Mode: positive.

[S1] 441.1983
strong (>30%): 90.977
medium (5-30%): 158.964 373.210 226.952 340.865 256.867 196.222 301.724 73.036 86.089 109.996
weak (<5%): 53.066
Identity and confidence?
Unassigned. Retention 6.5 min.

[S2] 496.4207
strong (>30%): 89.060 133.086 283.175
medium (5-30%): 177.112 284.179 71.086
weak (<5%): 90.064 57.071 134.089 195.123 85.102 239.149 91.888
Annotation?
Ion C26H58NO7+, likely [M+NH4]+ of C26H54O7; structure open. Likely class: Organooxygen compounds. (p = 0.91). Retention 6.6 min.
Peaks: 283.175: C12H27O7+ | 71.086: C5H11+
Candidates for C26H54O7 [M+NH4]+, with the chance of each: 3,6,9,12,15,18-Hexaoxadotriacontan-1-ol, CCCCCCCCCCCCCCOCCOCCOCCOCCOCCOCCO, p=0.30 | CCCCCCCCCCCCC(C)OCCOCCOCCOCCOCCOCCO (in silico), p=0.07 | not listed, p=0.63

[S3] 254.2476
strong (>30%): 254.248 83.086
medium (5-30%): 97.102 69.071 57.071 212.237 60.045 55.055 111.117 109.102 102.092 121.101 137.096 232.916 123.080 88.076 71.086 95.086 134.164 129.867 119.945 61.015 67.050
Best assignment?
Ion formula C16H32NO+; adduct and structure open. (p = 1.00). Retention 6.6 min.
Peaks: 254.248: precursor | 212.237: C14H30N+ (C2H2O lost) | 137.096: C9H13O+ | 123.080: C8H11O+ | 121.101: C9H13+ | 111.117: C8H15+ | 109.102: C8H13+ | 102.092: C5H12NO+ | 97.102: C7H13+ | 95.086: C7H11+ | 88.076: C4H10NO+ | 83.086: C6H11+ | 71.086: C5H11+ | 69.071: C5H9+ | 60.045: C2H6NO+ | 57.071: C4H9+ | 55.055: C4H7+
Candidates for C16H31NO [M+H]+, with the chance of each: N-[(E)-tetradec-2-enyl]acetamide, CCCCCCCCCCCC=CCNC(C)=O, p=0.23 | not listed, p=0.77

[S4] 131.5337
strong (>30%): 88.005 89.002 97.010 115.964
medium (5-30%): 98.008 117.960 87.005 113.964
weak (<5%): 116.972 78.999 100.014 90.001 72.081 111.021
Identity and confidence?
No confident match or formula. Retention 6.6 min.

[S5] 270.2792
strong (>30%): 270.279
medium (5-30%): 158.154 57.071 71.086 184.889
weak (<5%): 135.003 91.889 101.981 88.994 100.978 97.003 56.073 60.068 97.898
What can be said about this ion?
Ion C17H36NO+, likely [M+H]+ of C17H35NO; structure open. (p = 0.95). Retention 6.7 min.
Peaks: 270.279: precursor | 158.154: C9H20NO+ | 71.086: C5H11+ | 57.071: C4H9+
Candidates for C17H35NO [M+H]+, with the chance of each: N-octylnonanamide, CCCCCCCCNC(=O)CCCCCCCC, p=0.14 | N,N-bis(2-ethylhexyl)formamide, CCCCC(CC)CN(C=O)CC(CC)CCCC, p=0.12 | N,N-dioctylformamide, CCCCCCCCN(C=O)CCCCCCCC, p=0.04 | 7-methyl-N-octyloctanamide, CCCCCCCCNC(=O)CCCCCC(C)C, p=0.04 | not listed, p=0.66

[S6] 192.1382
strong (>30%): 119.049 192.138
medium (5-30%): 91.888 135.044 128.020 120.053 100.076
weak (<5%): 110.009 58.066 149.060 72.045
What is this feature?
Ion formula C12H18NO+; adduct and structure open. (p = 0.99). Retention 6.7 min.
Peaks: 192.138: precursor | 119.049: C8H7O+ (C4H11N lost) | 100.076: C5H10NO+ (C7H8 lost)

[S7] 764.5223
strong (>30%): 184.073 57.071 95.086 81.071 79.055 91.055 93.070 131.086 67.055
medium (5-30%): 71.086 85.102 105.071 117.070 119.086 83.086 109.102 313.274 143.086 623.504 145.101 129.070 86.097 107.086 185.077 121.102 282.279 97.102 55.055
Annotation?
Ion formula C43H75NO8P+; adduct and structure open. Likely class: Glycerophospholipids. (p = 1.00). Retention 6.9 min.
Peaks: 313.274: C19H37O3+ | 282.279: C18H36NO+ | 184.073: C5H15NO4P+ | 145.101: C11H13+ | 143.086: C11H11+ | 131.086: C10H11+ | 129.070: C10H9+ | 121.102: C9H13+ | 119.086: C9H11+ | 117.070: C9H9+ | 109.102: C8H13+ | 107.086: C8H11+ | 105.071: C8H9+ | 97.102: C7H13+ | 95.086: C7H11+ | 93.070: C7H9+ | 91.055: C7H7+ | 86.097: C5H12N+ | 85.102: C6H13+ | 83.086: C6H11+ | 81.071: C6H9+ | 79.055: C6H7+ | 71.086: C5H11+ | 67.055: C5H7+ | 57.071: C4H9+ | 55.055: C4H7+

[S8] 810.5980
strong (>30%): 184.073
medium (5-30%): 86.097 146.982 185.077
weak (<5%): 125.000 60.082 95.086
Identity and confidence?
Ion C46H85NO8P+, likely [M+H]+ of C46H84NO8P; structure open. Likely class: Glycerophospholipids. (p = 0.92). Retention 6.9 min.
Peaks: 184.073: C5H15NO4P+ | 125.000: C2H6O4P+ | 86.097: C5H12N+

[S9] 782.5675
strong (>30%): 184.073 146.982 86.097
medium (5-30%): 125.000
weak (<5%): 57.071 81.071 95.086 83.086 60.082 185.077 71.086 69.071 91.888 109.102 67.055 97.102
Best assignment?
Ion formula C42H82NNaO8P+; adduct and structure open. Likely class: Glycerophospholipids. (p = 0.95). Retention 7.0 min.
Peaks: 146.982: C2H5NaO4P+ | 95.086: C7H11+ | 86.097: C5H12N+ | 81.071: C6H9+ | 57.071: C4H9+

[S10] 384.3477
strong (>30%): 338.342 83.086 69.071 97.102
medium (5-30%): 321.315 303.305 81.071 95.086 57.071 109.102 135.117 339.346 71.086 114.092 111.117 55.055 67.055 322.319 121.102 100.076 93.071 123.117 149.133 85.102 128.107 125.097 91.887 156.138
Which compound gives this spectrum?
Ion C23H46NO3+, likely [M+H]+ of C23H45NO3; structure open. (p = 0.98). Retention 7.0 min.
Peaks: 338.342: C22H44NO+ (CH2O2 lost) | 321.315: C22H41O+ (CH5NO2 lost) | 303.305: C22H39+ (CH7NO3 lost) | 156.138: C9H18NO+ | 149.133: C11H17+ | 135.117: C10H15+ | 128.107: C7H14NO+ | 125.097: C8H13O+ | 123.117: C9H15+ | 121.102: C9H13+ | 114.092: C6H12NO+ | 111.117: C8H15+ | 109.102: C8H13+ | 100.076: C5H10NO+ | 97.102: C7H13+ | 95.086: C7H11+ | 93.071: C7H9+ | 85.102: C6H13+ | 83.086: C6H11+ | 81.071: C6H9+ | 71.086: C5H11+ | 69.071: C5H9+ | 67.055: C5H7+ | 57.071: C4H9+ | 55.055: C4H7+

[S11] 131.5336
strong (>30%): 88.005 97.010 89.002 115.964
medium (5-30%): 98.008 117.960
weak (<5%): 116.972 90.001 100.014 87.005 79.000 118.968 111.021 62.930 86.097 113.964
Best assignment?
Not annotated. Retention 7.1 min.

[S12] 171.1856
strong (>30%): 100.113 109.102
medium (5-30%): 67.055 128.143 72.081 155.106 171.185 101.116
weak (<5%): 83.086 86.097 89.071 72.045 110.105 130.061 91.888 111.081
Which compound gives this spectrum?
Ion C10H23N2+, likely [M+H]+ of C10H22N2; structure open. (p = 0.91). Retention 7.1 min.
Peaks: 171.185: precursor | 128.143: C8H18N+ (C2H5N lost) | 100.113: C6H14N+ (C4H9N lost) | 86.097: C5H12N+ (C5H11N lost) | 83.086: C6H11+ (C4H12N2 lost) | 72.081: C4H10N+ (C6H13N lost) | 67.055: C5H7+

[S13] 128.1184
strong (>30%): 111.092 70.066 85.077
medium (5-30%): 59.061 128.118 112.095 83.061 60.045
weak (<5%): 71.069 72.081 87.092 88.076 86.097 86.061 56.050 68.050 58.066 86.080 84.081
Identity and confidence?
Ion formula C6H14N3+; adduct and structure open. (p = 1.00). Retention 7.3 min.
Peaks: 128.118: precursor | 111.092: C6H11N2+ (NH3 lost) | 87.092: C4H11N2+ (C2H3N lost) | 85.077: C4H9N2+ (C2H5N lost) | 83.061: C4H7N2+ (C2H7N lost) | 72.081: C4H10N+ (C2H4N2 lost) | 70.066: C4H8N+ (C2H6N2 lost) | 59.061: C2H7N2+ (C4H7N lost)
Candidates for C6H13N3 [M+H]+, with the chance of each: 2-(2-methyl-4,5-dihydroimidazol-1-yl)ethanamine, CC1=NCCN1CCN, p=0.10 | not listed, p=0.90

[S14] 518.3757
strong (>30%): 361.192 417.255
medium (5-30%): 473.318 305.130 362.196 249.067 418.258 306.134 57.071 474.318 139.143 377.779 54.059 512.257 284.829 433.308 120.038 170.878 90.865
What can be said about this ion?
Unassigned. Retention 7.5 min.

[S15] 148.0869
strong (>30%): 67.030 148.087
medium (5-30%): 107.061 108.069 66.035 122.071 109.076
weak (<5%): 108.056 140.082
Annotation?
Ion formula C8H10N3+; adduct and structure open. (p = 1.00). Retention 7.5 min.
Peaks: 148.087: precursor | 122.071: C6H8N3+ (C2H2 lost) | 109.076: C6H9N2+ (C2HN lost) | 108.069: C6H8N2+• | 107.061: C6H7N2+ (C2H3N lost) | 67.030: C3H3N2+ (C5H7N lost) | 66.035: C4H4N+ (C4H6N2 lost)
Candidates for C8H9N3 [M+H]+, with the chance of each: 5,7-dimethylimidazo[1,2-a]pyrimidine, Cc1cc(C)n2ccnc2n1, p=0.19 | not listed, p=0.81

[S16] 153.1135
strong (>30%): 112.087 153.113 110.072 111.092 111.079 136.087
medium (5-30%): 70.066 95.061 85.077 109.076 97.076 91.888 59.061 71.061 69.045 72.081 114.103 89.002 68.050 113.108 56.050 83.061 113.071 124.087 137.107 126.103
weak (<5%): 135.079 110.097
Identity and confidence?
Ion formula C7H13N4+; adduct and structure open. (p = 1.00). Retention 7.6 min.
Peaks: 153.113: precursor | 136.087: C7H10N3+ (NH3 lost) | 126.103: C6H12N3+ (HCN lost) | 124.087: C6H10N3+ (CH3N lost) | 114.103: C5H12N3+ (C2HN lost) | 113.108: C6H13N2+ (CN2 lost) | 112.087: C5H10N3+ (C2H3N lost) | 111.092: C6H11N2+ (CH2N2 lost) | 110.072: C5H8N3+ (C2H5N lost) | 109.076: C6H9N2+ (CH4N2 lost) | 97.076: C5H9N2+ (C2H4N2 lost) | 95.061: C5H7N2+ (C2H6N2 lost) | 85.077: C4H9N2+ (C3H4N2 lost) | 83.061: C4H7N2+ (C3H6N2 lost) | 72.081: C4H10N+ (C3H3N3 lost) | 71.061: C3H7N2+ (C4H6N2 lost) | 70.066: C4H8N+ (C3H5N3 lost) | 69.045: C3H5N2+ (C4H8N2 lost) | 68.050: C4H6N+ (C3H7N3 lost) | 59.061: C2H7N2+ (C5H6N2 lost) | 56.050: C3H6N+ (C4H7N3 lost)

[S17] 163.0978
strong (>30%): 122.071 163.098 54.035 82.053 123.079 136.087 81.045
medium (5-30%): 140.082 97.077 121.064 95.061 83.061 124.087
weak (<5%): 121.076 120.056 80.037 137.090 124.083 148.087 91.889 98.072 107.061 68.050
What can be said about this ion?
Ion formula C8H11N4+; adduct and structure open. (p = 1.00). Retention 7.6 min.
Peaks: 163.098: precursor | 136.087: C7H10N3+ (HCN lost) | 124.087: C6H10N3+ (C2HN lost) | 123.079: C6H9N3+• | 122.071: C6H8N3+ (C2H3N lost) | 97.077: C5H9N2+ (C3H2N2 lost) | 95.061: C5H7N2+ (C3H4N2 lost) | 83.061: C4H7N2+ (C4H4N2 lost) | 81.045: C4H5N2+ (C4H6N2 lost) | 54.035: C3H4N+

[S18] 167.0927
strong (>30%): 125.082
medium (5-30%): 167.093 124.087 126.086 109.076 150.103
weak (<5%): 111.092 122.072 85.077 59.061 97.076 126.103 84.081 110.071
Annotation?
Ion formula C7H11N4O+; adduct and structure open. Likely class: Organonitrogen compounds. (p = 0.98). Retention 7.6 min.
Peaks: 167.093: precursor | 125.082: C5H9N4+ (C2H2O lost) | 124.087: C6H10N3+ (HNCO lost) | 109.076: C6H9N2+ (CH2N2O lost)

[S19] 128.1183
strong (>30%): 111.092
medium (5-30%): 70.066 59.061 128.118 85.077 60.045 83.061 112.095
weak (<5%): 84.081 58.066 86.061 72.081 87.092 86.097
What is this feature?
Ion formula C6H14N3+; adduct and structure open. (p = 1.00). Retention 7.7 min.
Peaks: 128.118: precursor | 111.092: C6H11N2+ (NH3 lost) | 85.077: C4H9N2+ (C2H5N lost) | 84.081: C5H10N+ (CH4N2 lost) | 83.061: C4H7N2+ (C2H7N lost) | 70.066: C4H8N+ (C2H6N2 lost) | 59.061: C2H7N2+ (C4H7N lost) | 58.066: C3H8N+ (C3H6N2 lost)
Candidates for C6H13N3 [M+H]+, with the chance of each: 2-(2-methyl-4,5-dihydroimidazol-1-yl)ethanamine, CC1=NCCN1CCN, p=0.10 | not listed, p=0.90

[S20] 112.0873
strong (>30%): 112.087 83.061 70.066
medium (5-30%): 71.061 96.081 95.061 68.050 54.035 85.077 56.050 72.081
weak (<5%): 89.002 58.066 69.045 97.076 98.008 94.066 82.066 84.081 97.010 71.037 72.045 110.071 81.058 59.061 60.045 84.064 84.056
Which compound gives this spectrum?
Ion formula C5H10N3+; adduct and structure open. (p = 1.00). Retention 7.7 min.
Peaks: 112.087: precursor | 95.061: C5H7N2+ (NH3 lost) | 85.077: C4H9N2+ (HCN lost) | 83.061: C4H7N2+ (CH3N lost) | 72.081: C4H10N+ (CN2 lost) | 71.061: C3H7N2+ (C2H3N lost) | 70.066: C4H8N+ (CH2N2 lost) | 69.045: C3H5N2+ (C2H5N lost) | 68.050: C4H6N+ (CH4N2 lost) | 58.066: C3H8N+ (C2H2N2 lost) | 56.050: C3H6N+ (C2H4N2 lost) | 54.035: C3H4N+ (C2H6N2 lost)

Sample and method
Source: Homo sapiens
Mass spectrometer: Q Exactive
Study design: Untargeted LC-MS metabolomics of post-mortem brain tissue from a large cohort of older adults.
Sample metadata: material: brain tissue
Title: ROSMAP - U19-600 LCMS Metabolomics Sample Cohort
